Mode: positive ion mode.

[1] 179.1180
+++ above 50% of base peak: 179.1180 [C10H15N2O+ (precursor)]
++ 15-50%: 117.0547 121.0762 [C7H9N2+ (C3H6O lost)] 161.1075 [C10H13N2+ (H2O lost)]
+ below 15%: 87.0442 89.0598 103.0391 105.0699 [C8H9+ (C2H6N2O lost)] 107.0703 109.0761 [C6H9N2+ (C4H6O lost)] 119.0856 120.0806 133.0649 [C9H9O+ (CH6N2 lost)] 133.1015 137.0599 151.0754 161.0711
The ion is C10H15N2O+. Confidence 0.99. RT 2.2 min.

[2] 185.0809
+++ above 50% of base peak: 125.0598 [C7H9O2+ (C2H4O2 lost)] 139.0755 [C8H11O2+ (CH2O2 lost)]
++ 15-50%: 95.0492 [C6H7O+ (C3H6O3 lost)] 97.0649 [C6H9O+ (C3H4O3 lost)] 111.0805 [C7H11O+ (C2H2O3 lost)] 121.0649 [C8H9O+ (CH2O2 + H2O lost)] 149.0598 [C9H9O2+ (2 H2O lost)] 167.0704 [C9H11O3+ (H2O lost)]
+ below 15%: 79.0545 [C6H7+ (C3H6O4 lost)] 81.0701 [C6H9+ (C3H4O4 lost)] 83.0493 85.0285 [C4H5O2+ (C5H8O2 lost)] 85.0649 93.0699 [C7H9+ (C2H4O4 lost)] 95.0855 [C7H11+ (C2H2O4 lost)] 99.0442 107.0492 [C7H7O+ (C2H6O3 lost)] 107.0857 109.0650 [C7H9O+ (C2H4O3 lost)] 111.0441 117.9797 121.1011 123.0806 [C8H11O+ (CH2O3 lost)] 125.0960 141.0548 149.0960 167.1064 185.0813 [C9H13O4+ (precursor)]
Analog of Hydroxyphenyllactic acid (O=C(O)C(O)Cc1ccc(O)cc1); mass difference +2.0157, +H2. Formula C9H12O4, [M+H]+. The link is tentative. RT 2.5 min.

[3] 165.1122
+++ above 50% of base peak: 103.0754 [C5H11O2+ (C2H6O2 lost)]
++ 15-50%: 89.0598 [C4H9O2+ (C3H8O2 lost)]
+ below 15%: 133.0860 [C6H13O3+ (CH4O lost)]
The ion is C7H17O4+. Likely class: Organooxygen compounds. Confidence 1.00. RT 2.0 min.

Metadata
Source given for the study: environmental samples
Mass spectrometer: Q Exactive
Study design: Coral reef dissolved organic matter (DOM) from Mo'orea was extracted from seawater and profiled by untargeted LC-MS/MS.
Method: Q Exactive LC-MS/MS, PPL extract
Setting: coral reef, Mo'orea
Material: seawater DOM (PPL extract)
Study: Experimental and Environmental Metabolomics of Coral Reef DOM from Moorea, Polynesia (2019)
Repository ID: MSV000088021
